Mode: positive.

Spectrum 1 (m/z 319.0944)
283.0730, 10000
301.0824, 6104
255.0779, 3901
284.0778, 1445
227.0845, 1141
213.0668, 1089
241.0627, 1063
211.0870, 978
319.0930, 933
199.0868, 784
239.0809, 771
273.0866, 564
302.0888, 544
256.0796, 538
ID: Likely formula C15H14N2O6 ([M+H]+, ion C15H15N2O6+). (p = 0.98). Retention time: 202 s.
Assigned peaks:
  m/z 319.0930 C15H15N2O6+ precursor
  m/z 301.0824 C15H13N2O5+ (loss of H2O)
  m/z 283.0730 C15H11N2O4+ (loss of 2 H2O)
  m/z 273.0866 C14H13N2O4+ (loss of CH2O2)
  m/z 255.0779 C14H11N2O3+ (loss of CH2O2 + H2O)
  m/z 241.0627 C13H9N2O3+ (loss of C2H6O3)
  m/z 227.0845 C13H11N2O2+ (loss of C2H4O4)
  m/z 213.0668 C12H9N2O2+
  m/z 211.0870 C13H11N2O+
  m/z 199.0868 C12H11N2O+

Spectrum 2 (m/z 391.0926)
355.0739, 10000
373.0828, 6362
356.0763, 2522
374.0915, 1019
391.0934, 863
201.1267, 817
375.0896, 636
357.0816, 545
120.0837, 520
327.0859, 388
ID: Likely formula C21H14N2O6 ([M+H]+, ion C21H15N2O6+). (p = 0.93). Retention time: 203 s.
Assigned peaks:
  m/z 391.0934 C21H15N2O6+ precursor
  m/z 373.0828 C21H13N2O5+ (loss of H2O)
  m/z 355.0739 C21H11N2O4+ (loss of 2 H2O)

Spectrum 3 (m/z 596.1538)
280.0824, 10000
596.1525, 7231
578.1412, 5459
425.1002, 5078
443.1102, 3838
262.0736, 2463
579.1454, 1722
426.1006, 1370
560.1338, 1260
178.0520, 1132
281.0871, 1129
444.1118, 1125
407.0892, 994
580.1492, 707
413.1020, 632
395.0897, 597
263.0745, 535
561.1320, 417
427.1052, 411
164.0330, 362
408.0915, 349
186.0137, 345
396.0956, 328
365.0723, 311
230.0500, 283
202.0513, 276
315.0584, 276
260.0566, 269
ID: Formula only (level 4): C30H19F2N7O5, [M+H]+. Retention time: 204 s.
Assigned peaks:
  m/z 596.1525 C30H20F2N7O5+ precursor
  m/z 578.1412 C30H18F2N7O4+ (loss of H2O)
  m/z 561.1320 C30H18FN6O5+ (loss of H2FN)
  m/z 560.1338 C30H16F2N7O3+ (loss of 2 H2O)

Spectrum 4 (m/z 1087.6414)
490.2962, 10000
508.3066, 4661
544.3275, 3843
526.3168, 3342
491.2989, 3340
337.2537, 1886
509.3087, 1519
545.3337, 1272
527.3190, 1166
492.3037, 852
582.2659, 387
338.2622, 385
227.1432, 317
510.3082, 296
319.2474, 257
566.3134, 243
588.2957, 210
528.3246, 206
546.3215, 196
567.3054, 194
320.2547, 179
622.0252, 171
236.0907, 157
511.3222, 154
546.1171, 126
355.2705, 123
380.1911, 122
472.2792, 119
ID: Ion formula C62H91N2O14+; adduct and structure open. Class: Steroids and steroid derivatives. (p = 0.92). Retention time: 329 s.

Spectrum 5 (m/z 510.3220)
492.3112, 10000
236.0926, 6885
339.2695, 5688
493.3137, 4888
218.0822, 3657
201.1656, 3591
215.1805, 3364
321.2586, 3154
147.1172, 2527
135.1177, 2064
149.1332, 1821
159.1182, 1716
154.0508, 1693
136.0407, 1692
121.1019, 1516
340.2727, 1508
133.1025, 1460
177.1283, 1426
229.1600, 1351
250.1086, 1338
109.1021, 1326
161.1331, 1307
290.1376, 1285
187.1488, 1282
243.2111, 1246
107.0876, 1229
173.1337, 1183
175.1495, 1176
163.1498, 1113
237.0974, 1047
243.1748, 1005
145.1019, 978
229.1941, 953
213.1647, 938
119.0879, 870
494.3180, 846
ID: Ion formula C31H44NO5+; adduct and structure open. Class: Steroids and steroid derivatives. (p = 0.92). Retention time: 348 s.
Assigned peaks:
  m/z 492.3112 C31H42NO4+ (loss of H2O)
  m/z 339.2695 C24H35O+
  m/z 321.2586 C24H33+
  m/z 250.1086 C13H16NO4+
  m/z 243.2111 C18H27+
  m/z 243.1748 C17H23O+
  m/z 236.0926 C12H14NO4+
  m/z 229.1600 C16H21O+
  m/z 218.0822 C12H12NO3+
  m/z 215.1805 C16H23+
  m/z 213.1647 C16H21+
  m/z 201.1656 C15H21+
  m/z 187.1488 C14H19+
  m/z 177.1283 C12H17O+
  m/z 175.1495 C13H19+
  m/z 173.1337 C13H17+
  m/z 163.1498 C12H19+
  m/z 161.1331 C12H17+
  m/z 159.1182 C12H15+
  m/z 154.0508 C7H8NO3+
  m/z 149.1332 C11H17+
  m/z 147.1172 C11H15+
  m/z 145.1019 C11H13+
  m/z 136.0407 C7H6NO2+
  m/z 135.1177 C10H15+
  m/z 133.1025 C10H13+
  m/z 121.1019 C9H13+
  m/z 109.1021 C8H13+
  m/z 107.0876 C8H11+

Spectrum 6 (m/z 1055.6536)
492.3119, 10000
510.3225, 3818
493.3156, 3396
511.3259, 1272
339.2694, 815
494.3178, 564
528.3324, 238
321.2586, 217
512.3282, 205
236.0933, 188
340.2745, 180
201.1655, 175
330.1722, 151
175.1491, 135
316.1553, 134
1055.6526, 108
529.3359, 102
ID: Ion formula C62H91N2O12+; adduct and structure open. (p = 0.92). Retention time: 365 s.

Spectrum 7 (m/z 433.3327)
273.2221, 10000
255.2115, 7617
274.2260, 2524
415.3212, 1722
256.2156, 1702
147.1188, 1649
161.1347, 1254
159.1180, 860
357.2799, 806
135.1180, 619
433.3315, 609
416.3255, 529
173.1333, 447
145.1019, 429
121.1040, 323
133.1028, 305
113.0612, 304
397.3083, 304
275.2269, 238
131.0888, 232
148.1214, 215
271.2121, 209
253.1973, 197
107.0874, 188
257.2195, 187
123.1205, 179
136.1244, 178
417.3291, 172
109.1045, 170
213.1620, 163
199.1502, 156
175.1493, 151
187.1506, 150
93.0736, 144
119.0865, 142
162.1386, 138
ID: Ion formula C27H45O4+; adduct and structure open. (p = 1.00). Retention time: 416 s.
Assigned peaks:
  m/z 433.3315 C27H45O4+ precursor
  m/z 415.3212 C27H43O3+ (loss of H2O)
  m/z 357.2799 C24H37O2+ (loss of C3H8O2)
  m/z 273.2221 C19H29O+
  m/z 255.2115 C19H27+
  m/z 173.1333 C13H17+
  m/z 161.1347 C12H17+
  m/z 159.1180 C12H15+
  m/z 147.1188 C11H15+
  m/z 145.1019 C11H13+
  m/z 135.1180 C10H15+

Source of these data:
Sample origin: Homo sapiens
Mass spectrometer: impact
Clinical group: ulcerative colitis
Treatment: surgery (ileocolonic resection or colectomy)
Material: feces
Dataset: SEED Grants - IBD Fecal
Repository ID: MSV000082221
